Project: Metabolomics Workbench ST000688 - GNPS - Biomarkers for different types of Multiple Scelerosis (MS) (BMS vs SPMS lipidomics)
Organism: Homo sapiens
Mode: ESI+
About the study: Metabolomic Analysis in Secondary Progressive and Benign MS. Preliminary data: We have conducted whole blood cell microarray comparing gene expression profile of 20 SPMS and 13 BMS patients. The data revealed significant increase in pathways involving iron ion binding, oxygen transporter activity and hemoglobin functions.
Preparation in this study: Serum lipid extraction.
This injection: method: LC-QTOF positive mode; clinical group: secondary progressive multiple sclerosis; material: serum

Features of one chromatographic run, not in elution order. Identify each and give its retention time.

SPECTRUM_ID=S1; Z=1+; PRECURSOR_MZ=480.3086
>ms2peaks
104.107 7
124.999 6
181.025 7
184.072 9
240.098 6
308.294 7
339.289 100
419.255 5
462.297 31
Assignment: The ion is C23H47NO7P+. Likely class: Glycerophospholipids. Elutes at 1.87 min.
Assigned peaks: 462.297 C23H45NO6P+ loss of H2O; 419.255 C21H40O6P+ loss of C2H7NO; 339.289 C21H39O3+; 308.294 C20H38NO+; 240.098 C8H19NO5P+; 184.072 C5H15NO4P+; 181.025 C5H10O5P+; 124.999 C2H6O4P+; 104.107 C5H14NO+

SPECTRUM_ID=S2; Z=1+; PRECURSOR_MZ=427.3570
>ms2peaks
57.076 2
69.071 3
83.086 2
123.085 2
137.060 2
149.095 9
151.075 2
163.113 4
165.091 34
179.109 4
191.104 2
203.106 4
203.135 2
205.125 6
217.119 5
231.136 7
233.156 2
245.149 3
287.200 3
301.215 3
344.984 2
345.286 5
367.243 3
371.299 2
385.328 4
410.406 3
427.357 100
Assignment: Ion C29H47O2+, likely [M+H]+ of C29H46O2; structure open. Likely class: Prenol lipids. Elutes at 5.11 min.
Possible structures for C29H46O2 [M+H]+ (probability): CC(C)=CCCC(C)=CCCC(C)CCCC1(C)CCc2c(C)c(O)c(C)c(C)c2O1, p=0.30; Cc1c(C)c2c(c(C)c1O)CCC(C)(CCCC(C)CC=CC(C)C=CCC(C)C)O2, p=0.08; C=CC(C(C)CCC=C(C)CCCC(C)C)C1(C)CCc2c(C)c(O)c(C)c(C)c2O1, p=0.07; CC(C)=CCCC(C)CCCC(C)=CCCC1(C)CCc2c(C)c(O)c(C)c(C)c2O1 (in silico), p=0.03; none of these, p=0.52
Assigned peaks: 427.357 C29H47O2+ precursor; 301.215 C20H29O2+; 287.200 C19H27O2+; 231.136 C15H19O2+; 203.106 C13H15O2+; 165.091 C10H13O2+; 151.075 C9H11O2+; 149.095 C10H13O+; 137.060 C8H9O2+; 83.086 C6H11+; 69.071 C5H9+

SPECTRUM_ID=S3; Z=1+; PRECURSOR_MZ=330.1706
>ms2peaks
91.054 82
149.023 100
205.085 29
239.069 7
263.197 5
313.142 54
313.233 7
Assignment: Benzyl butyl phthalate, CCCCOC(=O)c1ccccc1C(=O)OCc1ccccc1 or a close isomer (C19H20O4, [M+NH4]+). Likely class: Benzene and substituted derivatives. Elutes at 1.11 min.
Possible structures for C19H20O4 [M+NH4]+ (probability): Benzyl butyl phthalate, CCCCOC(=O)c1ccccc1C(=O)OCc1ccccc1, p=0.99; none of these, p=0.01
Assigned peaks: 313.142 C19H21O4+ loss of NH3; 205.085 C12H13O3+; 149.023 C8H5O3+; 91.054 C7H7+

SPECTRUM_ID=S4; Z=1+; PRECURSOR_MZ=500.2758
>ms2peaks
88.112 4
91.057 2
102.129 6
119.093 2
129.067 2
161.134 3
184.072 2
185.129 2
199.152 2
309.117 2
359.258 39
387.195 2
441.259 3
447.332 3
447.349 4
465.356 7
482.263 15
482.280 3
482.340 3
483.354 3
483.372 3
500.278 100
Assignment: Fragments are those of a lysophosphatidylethanolamine. Mass fits LPE 20:5, C25H42NO7P, as [M+H]+. Elutes at 1.09 min.
Assigned peaks: 500.278 C25H43NO7P+ precursor; 482.263 C25H41NO6P+ loss of H2O; 359.258 C23H35O3+; 88.112 C5H14N+

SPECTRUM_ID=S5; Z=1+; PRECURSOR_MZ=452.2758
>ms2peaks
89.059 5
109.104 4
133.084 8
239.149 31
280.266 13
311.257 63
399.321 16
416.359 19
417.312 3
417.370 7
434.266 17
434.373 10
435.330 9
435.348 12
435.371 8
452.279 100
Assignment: [M+H]+ of LPE 16:1, C21H42NO7P (rule-based lipid annotation). Elutes at 1.24 min.
Assigned peaks: 452.279 C21H43NO7P+ precursor; 434.266 C21H41NO6P+ loss of H2O; 311.257 C19H35O3+; 89.059 C4H9O2+

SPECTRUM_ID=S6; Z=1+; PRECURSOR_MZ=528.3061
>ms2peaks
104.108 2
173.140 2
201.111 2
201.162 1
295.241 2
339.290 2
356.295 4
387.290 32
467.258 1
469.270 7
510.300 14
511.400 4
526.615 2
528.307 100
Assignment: lysophosphatidylethanolamine; LPE 22:5; C27H46NO7P; [M+H]+. Double-bond position and branching are not determined. Elutes at 1.57 min.
Assigned peaks: 528.307 C27H47NO7P+ precursor; 510.300 C27H45NO6P+ loss of H2O; 469.270 C25H42O6P+ loss of C2H5NO; 467.258 C25H40O6P+ loss of C2H7NO; 387.290 C25H39O3+; 356.295 C24H38NO+; 339.290 C21H39O3+; 201.111 C10H17O4+

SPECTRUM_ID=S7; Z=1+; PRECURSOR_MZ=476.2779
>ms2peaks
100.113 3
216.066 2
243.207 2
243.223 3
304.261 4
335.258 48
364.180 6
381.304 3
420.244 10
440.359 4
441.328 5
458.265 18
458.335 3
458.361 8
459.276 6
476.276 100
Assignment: lysophosphatidylethanolamine; LPE 18:3; C23H42NO7P; [M+H]+. The chain is known only by its carbons and double bonds. Elutes at 1.11 min.
Assigned peaks: 476.276 C23H43NO7P+ precursor; 459.276 C23H42NO6P+•; 458.265 C23H41NO6P+ loss of H2O; 364.180 C20H29O4P+•; 335.258 C21H35O3+; 216.066 C12H10NO3+; 100.113 C6H14N+

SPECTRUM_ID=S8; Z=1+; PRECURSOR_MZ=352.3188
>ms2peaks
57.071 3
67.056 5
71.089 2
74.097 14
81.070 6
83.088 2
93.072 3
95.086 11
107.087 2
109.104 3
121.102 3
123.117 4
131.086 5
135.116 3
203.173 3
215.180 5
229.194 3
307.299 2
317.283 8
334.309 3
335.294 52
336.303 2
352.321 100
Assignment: The ion is C22H42NO2+. Elutes at 2.08 min.
Assigned peaks: 352.321 C22H42NO2+ precursor; 335.294 C22H39O2+ loss of NH3; 334.309 C22H40NO+ loss of H2O; 317.283 C22H37O+ loss of H2O + NH3; 307.299 C21H39O+ loss of CH3NO; 131.086 C10H11+; 123.117 C9H15+; 121.102 C9H13+; 95.086 C7H11+; 81.070 C6H9+

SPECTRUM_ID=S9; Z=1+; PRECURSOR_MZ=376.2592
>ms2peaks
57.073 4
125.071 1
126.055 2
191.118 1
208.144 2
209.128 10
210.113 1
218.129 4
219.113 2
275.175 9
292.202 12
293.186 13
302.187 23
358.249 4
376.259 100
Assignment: The ion is C21H34N3O3+. Likely class: Benzene and substituted derivatives. Elutes at 0.55 min.
Assigned peaks: 376.259 C21H34N3O3+ precursor; 358.249 C21H32N3O2+ loss of H2O; 302.187 C17H24N3O2+ loss of C4H10O; 293.186 C16H25N2O3+ loss of C5H9N; 292.202 C16H26N3O2+ loss of C5H8O; 275.175 C16H23N2O2+; 219.113 C12H15N2O2+; 218.129 C12H16N3O+; 210.113 C11H16NO3+; 209.128 C11H17N2O2+; 208.144 C11H18N3O+; 191.118 C11H15N2O+; 126.055 C6H8NO2+; 125.071 C6H9N2O+

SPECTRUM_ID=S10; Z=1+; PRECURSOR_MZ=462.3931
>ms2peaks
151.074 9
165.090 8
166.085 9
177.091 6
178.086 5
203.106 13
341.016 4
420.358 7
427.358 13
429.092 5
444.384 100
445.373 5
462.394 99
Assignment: Best ion formula, uncertain: C29H52NO3+. Elutes at 4.39 min.
Assigned peaks: 462.394 C29H52NO3+ precursor; 444.384 C29H50NO2+ loss of H2O; 427.358 C29H47O2+ loss of H2O + NH3; 203.106 C13H15O2+; 178.086 C10H12NO2+; 177.091 C11H13O2+; 166.085 C9H12NO2+; 165.090 C10H13O2+; 151.074 C9H11O2+

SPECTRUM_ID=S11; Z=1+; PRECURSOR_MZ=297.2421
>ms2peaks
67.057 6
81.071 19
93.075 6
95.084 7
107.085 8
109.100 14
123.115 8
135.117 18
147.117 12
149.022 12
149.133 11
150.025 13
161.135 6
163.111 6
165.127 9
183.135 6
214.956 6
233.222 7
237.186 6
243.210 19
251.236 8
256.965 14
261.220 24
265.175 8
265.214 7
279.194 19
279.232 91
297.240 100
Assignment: Ion C18H33O3+, likely [M+H]+ of C18H32O3; structure open. Elutes at 0.89 min.
Assigned peaks: 297.240 C18H33O3+ precursor; 279.232 C18H31O2+ loss of H2O; 261.220 C18H29O+ loss of 2 H2O; 251.236 C17H31O+ loss of CH2O2; 243.210 C18H27+ loss of 3 H2O; 237.186 C15H25O2+ loss of C3H8O; 165.127 C11H17O+; 163.111 C11H15O+; 147.117 C11H15+; 135.117 C10H15+; 107.085 C8H11+; 95.084 C7H11+; 81.071 C6H9+

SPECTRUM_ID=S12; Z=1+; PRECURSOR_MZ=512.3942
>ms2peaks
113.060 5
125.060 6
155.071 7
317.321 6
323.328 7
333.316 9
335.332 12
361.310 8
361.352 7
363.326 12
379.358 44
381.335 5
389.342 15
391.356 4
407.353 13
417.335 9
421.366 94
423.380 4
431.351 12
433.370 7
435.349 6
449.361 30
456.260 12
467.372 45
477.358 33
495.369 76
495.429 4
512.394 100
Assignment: Ion C29H54NO6+, likely [M+NH4]+ of C29H50O6; structure open. Elutes at 3.85 min.
Assigned peaks: 512.394 C29H54NO6+ precursor; 495.369 C29H51O6+ loss of NH3; 477.358 C29H49O5+ loss of H2O + NH3; 467.372 C28H51O5+ loss of CH3NO; 449.361 C28H49O4+ loss of CH5NO2; 435.349 C27H47O4+ loss of C2H7NO2; 431.351 C28H47O3+ loss of CH7NO3; 423.380 C27H51O3+ loss of C2H3NO3; 421.366 C27H49O3+ loss of C2H5NO3; 417.335 C27H45O3+ loss of C2H9NO3; 407.353 C26H47O3+; 391.356 C26H47O2+; 389.342 C26H45O2+; 381.335 C24H45O3+; 379.358 C25H47O2+; 363.326 C24H43O2+; 361.310 C24H41O2+; 335.332 C23H43O+; 333.316 C23H41O+; 323.328 C22H43O+; 317.321 C23H41+; 155.071 C8H11O3+; 125.060 C7H9O2+; 113.060 C6H9O2+

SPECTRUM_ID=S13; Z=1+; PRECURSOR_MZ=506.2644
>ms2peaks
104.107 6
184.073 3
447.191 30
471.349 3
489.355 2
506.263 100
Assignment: Lipid LPC 14:0 (C22H46NO7P, [M+K]+); chains and positions are not fixed. Elutes at 1.12 min.
Assigned peaks: 506.263 C22H46KNO7P+ precursor; 447.191 C19H37KO7P+ loss of C3H9N; 104.107 C5H14NO+

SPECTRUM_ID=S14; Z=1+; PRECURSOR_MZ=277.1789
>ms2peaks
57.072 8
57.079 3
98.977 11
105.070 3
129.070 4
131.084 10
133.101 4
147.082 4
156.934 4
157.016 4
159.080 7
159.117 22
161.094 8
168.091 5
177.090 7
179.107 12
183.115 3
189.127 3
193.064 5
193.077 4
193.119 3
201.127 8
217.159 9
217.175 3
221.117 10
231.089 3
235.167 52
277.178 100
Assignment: The ion is C17H25O3+. Elutes at 1.06 min.
Assigned peaks: 277.178 C17H25O3+ precursor; 235.167 C15H23O2+ loss of C2H2O; 221.117 C13H17O3+ loss of C4H8; 217.159 C15H21O+ loss of C2H4O2; 201.127 C14H17O+ loss of C3H8O2; 189.127 C13H17O+ loss of C4H8O2; 179.107 C11H15O2+ loss of C6H10O; 177.090 C11H13O2+; 159.117 C12H15+; 159.080 C11H11O+; 133.101 C10H13+; 129.070 C10H9+; 105.070 C8H9+

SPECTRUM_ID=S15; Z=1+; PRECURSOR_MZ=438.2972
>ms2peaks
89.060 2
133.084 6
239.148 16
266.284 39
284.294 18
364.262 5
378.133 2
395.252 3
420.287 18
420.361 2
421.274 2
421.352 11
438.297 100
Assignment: Tentative: LPE O-16:1 (C21H44NO6P, [M+H]+). (ether lysophosphatidylethanolamine). Elutes at 2.04 min.
Assigned peaks: 438.297 C21H45NO6P+ precursor; 420.287 C21H43NO5P+ loss of H2O; 364.262 C18H39NO4P+ loss of C3H6O2; 284.294 C18H38NO+; 266.284 C18H36N+

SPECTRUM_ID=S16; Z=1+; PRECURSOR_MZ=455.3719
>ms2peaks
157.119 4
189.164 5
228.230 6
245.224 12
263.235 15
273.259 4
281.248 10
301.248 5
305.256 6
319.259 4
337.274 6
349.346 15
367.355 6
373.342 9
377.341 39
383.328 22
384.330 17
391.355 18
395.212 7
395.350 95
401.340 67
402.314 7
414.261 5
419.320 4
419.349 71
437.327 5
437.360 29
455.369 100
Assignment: Formula C27H50O5 ([M+H]+), rings plus double bonds: 3. No structure assigned. Elutes at 1.29 min.
Assigned peaks: 455.369 C27H51O5+ precursor; 437.360 C27H49O4+ loss of H2O; 419.349 C27H47O3+ loss of 2 H2O; 401.340 C27H45O2+ loss of 3 H2O; 395.350 C25H47O3+ loss of C2H4O2; 391.355 C26H47O2+ loss of CH2O2 + H2O; 383.328 C27H43O+ loss of H8O4; 377.341 C25H45O2+ loss of C2H6O3; 367.355 C24H47O2+ loss of C3H4O3; 349.346 C24H45O+; 337.274 C21H37O3+; 281.248 C18H33O2+; 263.235 C18H31O+; 189.164 C14H21+

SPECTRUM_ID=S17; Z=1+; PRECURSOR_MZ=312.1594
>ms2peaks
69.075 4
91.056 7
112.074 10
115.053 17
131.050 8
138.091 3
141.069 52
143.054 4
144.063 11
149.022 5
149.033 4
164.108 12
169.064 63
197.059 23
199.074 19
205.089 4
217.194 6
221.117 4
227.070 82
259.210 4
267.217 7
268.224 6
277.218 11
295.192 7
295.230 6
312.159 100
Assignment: The ion is C19H22NO3+. Likely class: Benzodioxoles. Elutes at 0.80 min.
Assigned peaks: 312.159 C19H22NO3+ precursor; 227.070 C14H11O3+ loss of C5H11N; 221.117 C13H17O3+ loss of C6H5N; 199.074 C13H11O2+; 197.059 C13H9O2+; 169.064 C12H9O+; 149.022 C8H5O3+; 141.069 C11H9+; 138.091 C8H12NO+; 115.053 C9H7+

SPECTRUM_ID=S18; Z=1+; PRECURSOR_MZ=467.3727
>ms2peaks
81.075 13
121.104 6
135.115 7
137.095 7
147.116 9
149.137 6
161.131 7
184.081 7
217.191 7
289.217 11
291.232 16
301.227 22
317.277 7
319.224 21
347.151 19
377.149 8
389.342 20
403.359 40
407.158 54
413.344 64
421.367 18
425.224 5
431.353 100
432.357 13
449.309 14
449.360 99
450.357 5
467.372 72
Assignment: The ion is C28H51O5+. Elutes at 1.08 min.
Assigned peaks: 467.372 C28H51O5+ precursor; 449.360 C28H49O4+ loss of H2O; 431.353 C28H47O3+ loss of 2 H2O; 421.367 C27H49O3+ loss of CH2O2; 403.359 C27H47O2+ loss of CH2O2 + H2O; 389.342 C26H45O2+ loss of C2H6O3; 291.232 C19H31O2+; 147.116 C11H15+; 137.095 C9H13O+

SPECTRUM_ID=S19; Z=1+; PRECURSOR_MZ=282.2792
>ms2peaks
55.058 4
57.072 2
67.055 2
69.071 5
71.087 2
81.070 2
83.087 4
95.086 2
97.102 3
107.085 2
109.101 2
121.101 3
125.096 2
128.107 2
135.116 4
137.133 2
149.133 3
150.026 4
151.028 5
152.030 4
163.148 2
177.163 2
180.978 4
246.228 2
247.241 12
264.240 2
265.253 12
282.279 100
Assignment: Ion C18H36NO+, likely [M+H]+ of C18H35NO; structure open. Likely class: Fatty Acyls. Elutes at 2.78 min.
Assigned peaks: 282.279 C18H36NO+ precursor; 265.253 C18H33O+ loss of NH3; 247.241 C18H31+ loss of H2O + NH3; 149.133 C11H17+; 137.133 C10H17+; 135.116 C10H15+; 128.107 C7H14NO+; 125.096 C8H13O+; 121.101 C9H13+; 109.101 C8H13+; 107.085 C8H11+; 97.102 C7H13+; 95.086 C7H11+; 81.070 C6H9+; 67.055 C5H7+

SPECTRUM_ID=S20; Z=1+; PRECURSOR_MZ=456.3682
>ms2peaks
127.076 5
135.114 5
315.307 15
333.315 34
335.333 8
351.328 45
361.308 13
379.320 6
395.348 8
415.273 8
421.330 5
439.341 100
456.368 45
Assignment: Ion C26H50NO5+, likely [M+NH4]+ of C26H46O5; structure open. Elutes at 4.02 min.
Possible structures for C26H46O5 [M+NH4]+ (probability): CCCCCCCCCCCCCCCCCC=C1CC(CO)(COC(C)=O)OC1=O, p=0.46; none of these, p=0.54
Assigned peaks: 456.368 C26H50NO5+ precursor; 439.341 C26H47O5+ loss of NH3; 421.330 C26H45O4+ loss of H2O + NH3; 379.320 C24H43O3+ loss of C2H7NO2; 361.308 C24H41O2+ loss of C2H9NO3; 351.328 C23H43O2+; 333.315 C23H41O+
